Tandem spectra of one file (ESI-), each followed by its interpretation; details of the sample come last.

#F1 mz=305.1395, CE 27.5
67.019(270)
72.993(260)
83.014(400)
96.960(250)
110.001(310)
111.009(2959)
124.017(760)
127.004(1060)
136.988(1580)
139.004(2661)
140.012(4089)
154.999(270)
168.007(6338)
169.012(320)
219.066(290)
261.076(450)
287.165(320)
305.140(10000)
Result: Likely formula C17H22O5 ([M-H]-, ion C17H21O5-). Estimated probability 0.97.
Structure candidates for C17H22O5 [M-H]-, most likely first: CC1(C)C2CCC1(C)C(OC(=O)c1cc(O)c(O)c(O)c1)C2: 0.08 | CC12CCC(C1)C(C)(C)C2OC(=O)c1cc(O)c(O)c(O)c1: 0.05 | other: 0.87
Peak formulas, by exact mass: 67.019 = C4H3O- | 72.993 = C2HO3- | 83.014 = C4H3O2- | 111.009 = C5H3O3- | 124.017 = C6H4O3-• | 127.004 = C5H3O4- | 140.012 = C6H4O4-• | 168.007 = C7H4O5-• | 219.066 = C12H11O4- | 305.140 = precursor

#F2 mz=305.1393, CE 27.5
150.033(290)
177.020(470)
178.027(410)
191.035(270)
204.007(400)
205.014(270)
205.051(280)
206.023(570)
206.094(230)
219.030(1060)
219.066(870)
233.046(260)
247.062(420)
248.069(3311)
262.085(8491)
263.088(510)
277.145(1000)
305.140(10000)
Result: Likely formula C17H22O5 ([M-H]-, ion C17H21O5-). Estimated probability 0.99.
Peak formulas, by exact mass: 177.020 = C9H5O4- | 219.030 = C11H7O5- | 219.066 = C12H11O4- | 247.062 = C13H11O5- | 248.069 = C13H12O5-• | 262.085 = C14H14O5-• | 277.145 = C16H21O4- | 305.140 = precursor

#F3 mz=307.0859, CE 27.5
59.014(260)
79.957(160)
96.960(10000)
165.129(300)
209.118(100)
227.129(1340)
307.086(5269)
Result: Likely formula C12H20O7S ([M-H]-, ion C12H19O7S-). Estimated probability 0.99.
Peak formulas, by exact mass: 96.960 = HO4S- | 227.129 = C12H19O4- | 307.086 = precursor

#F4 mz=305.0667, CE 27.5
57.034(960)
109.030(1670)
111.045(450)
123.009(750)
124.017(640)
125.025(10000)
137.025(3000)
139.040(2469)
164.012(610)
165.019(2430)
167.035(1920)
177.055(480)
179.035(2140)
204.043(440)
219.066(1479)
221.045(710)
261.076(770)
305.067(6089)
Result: C15H14O7, seen as [M-H]-. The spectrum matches Epigallocatechin, Oc1cc(O)c2c(c1)OC(c1cc(O)c(O)c(O)c1)C(O)C2 (MSI level 2).
Peak formulas, by exact mass: 57.034 = C3H5O- | 109.030 = C6H5O2- | 111.045 = C6H7O2- | 125.025 = C6H5O3- (*c1cc(O)c(O)c(O)c1) | 137.025 = C7H5O3- | 139.040 = C7H7O3- | 165.019 = C8H5O4- | 167.035 = C8H7O4- | 177.055 = C10H9O3- | 179.035 = C9H7O4- (*C1Oc2cc(O)cc(O)c2CC1O) | 219.066 = C12H11O4- | 221.045 = C11H9O5- | 261.076 = C14H13O5- | 305.067 = precursor

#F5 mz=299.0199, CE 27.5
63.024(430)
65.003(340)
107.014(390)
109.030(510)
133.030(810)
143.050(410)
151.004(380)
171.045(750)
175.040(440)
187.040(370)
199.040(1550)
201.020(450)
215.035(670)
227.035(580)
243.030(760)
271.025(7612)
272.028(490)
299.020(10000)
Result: Likely formula C15H8O7 ([M-H]-, ion C15H7O7-). Likely class: Isoflavonoids. Estimated probability 0.99.
Structure candidates for C15H8O7 [M-H]-, most likely first: O=c1c2c(O)cc(O)cc2oc2oc3cc(O)c(O)cc3c12 (in silico): 0.12 | Demethylwedelolactone, O=c1oc2cc(O)cc(O)c2c2oc3cc(O)c(O)cc3c12: 0.05 | Isodemethylwedelolactone, O=c1oc2c(O)cc(O)cc2c2oc3cc(O)c(O)cc3c12: 0.04 | other: 0.79
Peak formulas, by exact mass: 65.003 = C4HO- | 199.040 = C12H7O3- | 215.035 = C12H7O4- | 227.035 = C13H7O4- | 243.030 = C13H7O5- | 299.020 = precursor

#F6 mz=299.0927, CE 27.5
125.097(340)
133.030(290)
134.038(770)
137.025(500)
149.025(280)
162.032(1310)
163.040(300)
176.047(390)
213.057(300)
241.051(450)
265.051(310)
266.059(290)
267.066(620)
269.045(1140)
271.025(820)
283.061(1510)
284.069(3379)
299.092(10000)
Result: Ion formula C17H15O5-; adduct and structure open. Estimated probability 1.00.
Peak formulas, by exact mass: 133.030 = C8H5O2- | 134.038 = C8H6O2-• | 137.025 = C7H5O3- | 149.025 = C8H5O3- | 162.032 = C9H6O3-• | 163.040 = C9H7O3- | 176.047 = C10H8O3-• | 213.057 = C13H9O3- | 241.051 = C14H9O4- | 265.051 = C16H9O4- | 267.066 = C16H11O4- | 269.045 = C15H9O5- | 283.061 = C16H11O5- | 284.069 = C16H12O5-• | 299.092 = precursor

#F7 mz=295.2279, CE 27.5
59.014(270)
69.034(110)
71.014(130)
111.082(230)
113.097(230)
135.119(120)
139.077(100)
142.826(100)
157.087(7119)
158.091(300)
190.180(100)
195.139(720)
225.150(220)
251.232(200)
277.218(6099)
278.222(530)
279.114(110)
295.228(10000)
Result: Ion formula C18H31O3-; adduct and structure open. Estimated probability 1.00.
Peak formulas, by exact mass: 157.087 = C8H13O3- | 195.139 = C12H19O2- | 277.218 = C18H29O2- | 295.228 = precursor

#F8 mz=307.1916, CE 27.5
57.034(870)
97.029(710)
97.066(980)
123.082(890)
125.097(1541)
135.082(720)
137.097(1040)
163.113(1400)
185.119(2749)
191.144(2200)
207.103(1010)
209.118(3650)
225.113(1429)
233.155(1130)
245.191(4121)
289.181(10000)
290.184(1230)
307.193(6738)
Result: Ion formula C18H27O4-; adduct and structure open. Estimated probability 1.00.
Peak formulas, by exact mass: 57.034 = C3H5O- | 97.029 = C5H5O2- | 97.066 = C6H9O- | 123.082 = C8H11O- | 125.097 = C8H13O- | 135.082 = C9H11O- | 137.097 = C9H13O- | 163.113 = C11H15O- | 185.119 = C10H17O3- | 191.144 = C13H19O- | 207.103 = C12H15O3- | 209.118 = C12H17O3- | 225.113 = C12H17O4- | 233.155 = C15H21O2- | 245.191 = C17H25O- | 289.181 = C18H25O3- | 307.193 = precursor

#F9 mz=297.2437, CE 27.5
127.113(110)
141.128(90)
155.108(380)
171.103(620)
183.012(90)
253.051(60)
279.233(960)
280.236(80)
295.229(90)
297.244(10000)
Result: Ion formula C18H33O3-; adduct and structure open. Likely class: Fatty Acyls. Estimated probability 1.00.
Peak formulas, by exact mass: 127.113 = C8H15O- | 141.128 = C9H17O- | 155.108 = C9H15O2- | 171.103 = C9H15O3- | 279.233 = C18H31O2- | 297.244 = precursor

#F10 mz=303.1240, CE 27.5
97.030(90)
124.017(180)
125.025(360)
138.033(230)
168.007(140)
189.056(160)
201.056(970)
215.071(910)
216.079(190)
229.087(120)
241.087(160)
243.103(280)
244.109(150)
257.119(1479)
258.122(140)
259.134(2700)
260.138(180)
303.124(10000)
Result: Ion formula C17H19O5-; adduct and structure open. Estimated probability 1.00.
Peak formulas, by exact mass: 125.025 = C6H5O3- | 189.056 = C11H9O3- | 201.056 = C12H9O3- | 215.071 = C13H11O3- | 229.087 = C14H13O3- | 241.087 = C15H13O3- | 243.103 = C15H15O3- | 257.119 = C16H17O3- | 259.134 = C16H19O3- | 303.124 = precursor

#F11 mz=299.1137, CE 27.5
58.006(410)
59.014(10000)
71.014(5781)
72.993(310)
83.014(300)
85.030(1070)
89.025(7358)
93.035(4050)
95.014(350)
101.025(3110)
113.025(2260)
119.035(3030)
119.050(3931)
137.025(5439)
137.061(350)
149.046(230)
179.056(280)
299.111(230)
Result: Salidroside, C14H20O7, [M-H]-, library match (level 2). SMILES OCC1OC(OCCc2ccc(O)cc2)C(O)C(O)C1O No standard was run, so an isomer is possible. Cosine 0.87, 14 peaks.
Peak formulas, by exact mass: 59.014 = C2H3O2- | 71.014 = C3H3O2- | 72.993 = C2HO3- | 83.014 = C4H3O2- | 85.030 = C4H5O2- | 89.025 = C3H5O3- | 95.014 = C5H3O2- | 101.025 = C4H5O3- | 113.025 = C5H5O3- | 119.035 = C4H7O4- | 119.050 = C8H7O- | 137.025 = C7H5O3- | 137.061 = C8H9O2- | 299.111 = precursor

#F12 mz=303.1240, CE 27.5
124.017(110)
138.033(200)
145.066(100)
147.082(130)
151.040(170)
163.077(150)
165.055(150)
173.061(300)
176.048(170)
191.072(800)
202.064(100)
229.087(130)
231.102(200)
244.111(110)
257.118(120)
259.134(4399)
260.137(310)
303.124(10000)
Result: Ion formula C17H19O5-; adduct and structure open. Estimated probability 1.00.
Peak formulas, by exact mass: 173.061 = C11H9O2- | 191.072 = C11H11O3- | 231.102 = C14H15O3- | 259.134 = C16H19O3- | 303.124 = precursor

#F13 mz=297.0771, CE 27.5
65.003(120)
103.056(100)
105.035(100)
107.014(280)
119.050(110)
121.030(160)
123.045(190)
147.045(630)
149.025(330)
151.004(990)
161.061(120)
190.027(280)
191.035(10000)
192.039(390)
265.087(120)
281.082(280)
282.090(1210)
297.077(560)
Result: Ion formula C17H13O5-; adduct and structure open. Estimated probability 1.00.
Peak formulas, by exact mass: 147.045 = C9H7O2- | 191.035 = C10H7O4- | 297.077 = precursor

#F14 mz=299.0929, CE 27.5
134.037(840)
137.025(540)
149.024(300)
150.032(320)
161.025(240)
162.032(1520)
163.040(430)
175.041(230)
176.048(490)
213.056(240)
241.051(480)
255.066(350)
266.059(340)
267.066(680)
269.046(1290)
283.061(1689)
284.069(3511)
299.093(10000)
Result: Ion formula C17H15O5-; adduct and structure open. Estimated probability 1.00.
Peak formulas, by exact mass: 134.037 = C8H6O2-• | 137.025 = C7H5O3- | 149.024 = C8H5O3- | 161.025 = C9H5O3- | 162.032 = C9H6O3-• | 163.040 = C9H7O3- | 175.041 = C10H7O3- | 176.048 = C10H8O3-• | 213.056 = C13H9O3- | 241.051 = C14H9O4- | 255.066 = C15H11O4- | 267.066 = C16H11O4- | 269.046 = C15H9O5- | 283.061 = C16H11O5- | 284.069 = C16H12O5-• | 299.093 = precursor

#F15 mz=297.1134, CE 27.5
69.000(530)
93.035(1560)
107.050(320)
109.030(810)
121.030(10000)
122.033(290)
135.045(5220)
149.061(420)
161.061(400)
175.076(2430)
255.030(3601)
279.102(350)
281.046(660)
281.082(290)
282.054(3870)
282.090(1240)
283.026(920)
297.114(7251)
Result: Ion formula C18H17O4-; adduct and structure open. Estimated probability 1.00.
Peak formulas, by exact mass: 93.035 = C6H5O- | 109.030 = C6H5O2- | 121.030 = C7H5O2- | 135.045 = C8H7O2- | 149.061 = C9H9O2- | 161.061 = C10H9O2- | 175.076 = C11H11O2- | 282.090 = C17H14O4-• | 297.114 = precursor

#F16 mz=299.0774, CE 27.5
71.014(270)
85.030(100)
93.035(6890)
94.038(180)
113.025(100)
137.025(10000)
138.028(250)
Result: Likely formula C13H16O8 ([M-H]-, ion C13H15O8-). Estimated probability 1.00.
Structure candidates for C13H16O8 [M-H]-, most likely first: Benzoic acid + 1O, O-Hex, O=C(O)c1ccc(OC2OC(CO)C(O)C(O)C2O)cc1: 0.15 | other: 0.85
Peak formulas, by exact mass: 93.035 = C6H5O- | 137.025 = C7H5O3-

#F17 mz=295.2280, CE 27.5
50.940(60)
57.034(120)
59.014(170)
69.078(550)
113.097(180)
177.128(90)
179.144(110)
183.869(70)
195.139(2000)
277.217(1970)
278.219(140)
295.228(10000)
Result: Ion formula C18H31O3-; adduct and structure open. Estimated probability 1.00.
Peak formulas, by exact mass: 57.034 = C3H5O- | 59.014 = C2H3O2- | 113.097 = C7H13O- | 177.128 = C12H17O- | 179.144 = C12H19O- | 195.139 = C12H19O2- | 277.217 = C18H29O2- | 295.228 = precursor

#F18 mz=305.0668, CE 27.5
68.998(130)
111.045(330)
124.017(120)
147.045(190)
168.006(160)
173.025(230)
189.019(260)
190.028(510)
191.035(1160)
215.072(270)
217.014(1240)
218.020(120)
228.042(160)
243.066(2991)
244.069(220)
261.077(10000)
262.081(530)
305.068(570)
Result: Ion formula C15H13O7-; adduct and structure open. Estimated probability 1.00.
Peak formulas, by exact mass: 191.035 = C10H7O4- | 243.066 = C14H11O4- | 261.077 = C14H13O5- | 305.068 = precursor

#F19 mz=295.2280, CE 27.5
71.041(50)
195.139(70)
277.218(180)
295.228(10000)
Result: Ion formula C18H31O3-; adduct and structure open. Estimated probability 1.00.
Peak formulas, by exact mass: 195.139 = C12H19O2- | 277.218 = C18H29O2- | 295.228 = precursor

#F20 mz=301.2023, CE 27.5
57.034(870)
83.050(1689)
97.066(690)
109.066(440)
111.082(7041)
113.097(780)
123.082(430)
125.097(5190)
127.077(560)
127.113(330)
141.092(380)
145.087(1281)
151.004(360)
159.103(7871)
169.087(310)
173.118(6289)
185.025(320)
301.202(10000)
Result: Tentative composition C16H29O5-. Estimated probability 0.59.
Structure candidates for C16H30O5 [M-H]-, most likely first: 8-(8-hydroxyoctanoyloxy)octanoic acid, O=C(O)CCCCCCCOC(=O)CCCCCCCO: 0.30 | other: 0.70
Peak formulas, by exact mass: 57.034 = C3H5O- | 83.050 = C5H7O- | 97.066 = C6H9O- | 109.066 = C7H9O- | 111.082 = C7H11O- | 113.097 = C7H13O- | 123.082 = C8H11O- | 125.097 = C8H13O- | 127.077 = C7H11O2- | 127.113 = C8H15O- | 141.092 = C8H13O2- | 145.087 = C7H13O3- | 159.103 = C8H15O3- | 173.118 = C9H17O3- | 301.202 = precursor

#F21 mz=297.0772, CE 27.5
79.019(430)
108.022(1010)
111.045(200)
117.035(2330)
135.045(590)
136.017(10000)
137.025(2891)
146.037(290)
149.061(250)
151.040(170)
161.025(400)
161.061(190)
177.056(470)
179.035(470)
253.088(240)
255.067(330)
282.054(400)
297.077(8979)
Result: Ion formula C17H13O5-; adduct and structure open. Estimated probability 1.00.
Peak formulas, by exact mass: 79.019 = C5H3O- | 108.022 = C6H4O2-• | 117.035 = C8H5O- | 135.045 = C8H7O2- | 136.017 = C7H4O3-• | 137.025 = C7H5O3- | 161.025 = C9H5O3- | 177.056 = C10H9O3- | 179.035 = C9H7O4- | 297.077 = precursor

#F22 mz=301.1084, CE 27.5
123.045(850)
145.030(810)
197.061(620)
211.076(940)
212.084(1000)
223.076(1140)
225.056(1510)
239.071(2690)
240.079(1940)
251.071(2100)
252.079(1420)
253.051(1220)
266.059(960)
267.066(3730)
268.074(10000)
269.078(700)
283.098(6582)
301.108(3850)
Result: Likely formula C17H18O5 ([M-H]-, ion C17H17O5-). Estimated probability 1.00.
Peak formulas, by exact mass: 123.045 = C7H7O2- | 145.030 = C9H5O2- | 197.061 = C13H9O2- | 211.076 = C14H11O2- | 212.084 = C14H12O2-• | 223.076 = C15H11O2- | 225.056 = C14H9O3- | 239.071 = C15H11O3- | 240.079 = C15H12O3-• | 251.071 = C16H11O3- | 252.079 = C16H12O3-• | 253.051 = C15H9O4- | 267.066 = C16H11O4- | 268.074 = C16H12O4-• | 283.098 = C17H15O4- | 301.108 = precursor

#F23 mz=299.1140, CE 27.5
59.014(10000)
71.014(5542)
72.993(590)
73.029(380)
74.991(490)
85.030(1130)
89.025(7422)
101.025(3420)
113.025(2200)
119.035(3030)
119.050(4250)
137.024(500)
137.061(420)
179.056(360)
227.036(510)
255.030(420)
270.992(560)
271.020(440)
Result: Putatively Salidroside (C14H20O7, [M-H]-): OCC1OC(OCCc2ccc(O)cc2)C(O)C(O)C1O Regioisomers cannot be ruled out by MS2. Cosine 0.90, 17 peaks.
Peak formulas, by exact mass: 59.014 = C2H3O2- | 71.014 = C3H3O2- | 72.993 = C2HO3- | 73.029 = C3H5O2- | 85.030 = C4H5O2- | 89.025 = C3H5O3- | 101.025 = C4H5O3- | 113.025 = C5H5O3- | 119.035 = C4H7O4- | 119.050 = C8H7O- | 137.061 = C8H9O2-

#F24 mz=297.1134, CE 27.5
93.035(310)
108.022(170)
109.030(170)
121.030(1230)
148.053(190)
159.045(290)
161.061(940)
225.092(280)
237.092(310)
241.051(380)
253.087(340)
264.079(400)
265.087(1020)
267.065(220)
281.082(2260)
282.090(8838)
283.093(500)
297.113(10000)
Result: Ion formula C18H17O4-; adduct and structure open. Estimated probability 1.00.
Peak formulas, by exact mass: 121.030 = C7H5O2- | 161.061 = C10H9O2- | 241.051 = C14H9O4- | 265.087 = C17H13O3- | 281.082 = C17H13O4- | 282.090 = C17H14O4-• | 297.113 = precursor

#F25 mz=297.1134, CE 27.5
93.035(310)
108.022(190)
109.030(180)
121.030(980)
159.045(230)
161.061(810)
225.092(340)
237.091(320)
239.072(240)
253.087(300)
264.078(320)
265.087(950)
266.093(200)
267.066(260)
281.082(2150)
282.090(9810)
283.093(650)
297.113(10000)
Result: Ion formula C18H17O4-; adduct and structure open. Estimated probability 1.00.
Peak formulas, by exact mass: 121.030 = C7H5O2- | 161.061 = C10H9O2- | 265.087 = C17H13O3- | 281.082 = C17H13O4- | 282.090 = C17H14O4-• | 297.113 = precursor

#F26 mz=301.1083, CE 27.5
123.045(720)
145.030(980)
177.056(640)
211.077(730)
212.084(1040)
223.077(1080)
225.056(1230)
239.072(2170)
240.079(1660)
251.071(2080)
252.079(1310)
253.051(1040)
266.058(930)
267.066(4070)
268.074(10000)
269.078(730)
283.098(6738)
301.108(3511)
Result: Likely formula C17H18O5 ([M-H]-, ion C17H17O5-). Estimated probability 1.00.
Peak formulas, by exact mass: 123.045 = C7H7O2- | 145.030 = C9H5O2- | 177.056 = C10H9O3- | 211.077 = C14H11O2- | 212.084 = C14H12O2-• | 223.077 = C15H11O2- | 225.056 = C14H9O3- | 239.072 = C15H11O3- | 240.079 = C15H12O3-• | 251.071 = C16H11O3- | 252.079 = C16H12O3-• | 253.051 = C15H9O4- | 267.066 = C16H11O4- | 268.074 = C16H12O4-• | 283.098 = C17H15O4- | 301.108 = precursor

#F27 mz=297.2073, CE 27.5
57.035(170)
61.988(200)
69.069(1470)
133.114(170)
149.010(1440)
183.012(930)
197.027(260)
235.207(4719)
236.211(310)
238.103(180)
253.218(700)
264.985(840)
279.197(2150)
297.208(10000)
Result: Ion formula C17H29O4-; adduct and structure open. Estimated probability 1.00.
Peak formulas, by exact mass: 235.207 = C16H27O- | 253.218 = C16H29O2- | 279.197 = C17H27O3- | 297.208 = precursor

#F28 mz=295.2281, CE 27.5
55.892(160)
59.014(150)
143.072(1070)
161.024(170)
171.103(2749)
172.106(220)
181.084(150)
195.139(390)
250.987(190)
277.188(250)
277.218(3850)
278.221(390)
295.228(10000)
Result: Ion formula C18H31O3-; adduct and structure open. Estimated probability 1.00.
Peak formulas, by exact mass: 143.072 = C7H11O3- | 171.103 = C9H15O3- | 195.139 = C12H19O2- | 277.218 = C18H29O2- | 295.228 = precursor

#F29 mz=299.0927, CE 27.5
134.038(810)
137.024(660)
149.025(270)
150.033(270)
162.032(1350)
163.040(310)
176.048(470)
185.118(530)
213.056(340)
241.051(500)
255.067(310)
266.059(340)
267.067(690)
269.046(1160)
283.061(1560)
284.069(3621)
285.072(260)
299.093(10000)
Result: Ion formula C17H15O5-; adduct and structure open. Estimated probability 1.00.
Peak formulas, by exact mass: 134.038 = C8H6O2-• | 137.024 = C7H5O3- | 149.025 = C8H5O3- | 162.032 = C9H6O3-• | 163.040 = C9H7O3- | 176.048 = C10H8O3-• | 213.056 = C13H9O3- | 241.051 = C14H9O4- | 255.067 = C15H11O4- | 267.067 = C16H11O4- | 269.046 = C15H9O5- | 283.061 = C16H11O5- | 284.069 = C16H12O5-• | 299.093 = precursor

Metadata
Study organism: Callistemon rigidus
Acquired on: Q Exactive
Dataset: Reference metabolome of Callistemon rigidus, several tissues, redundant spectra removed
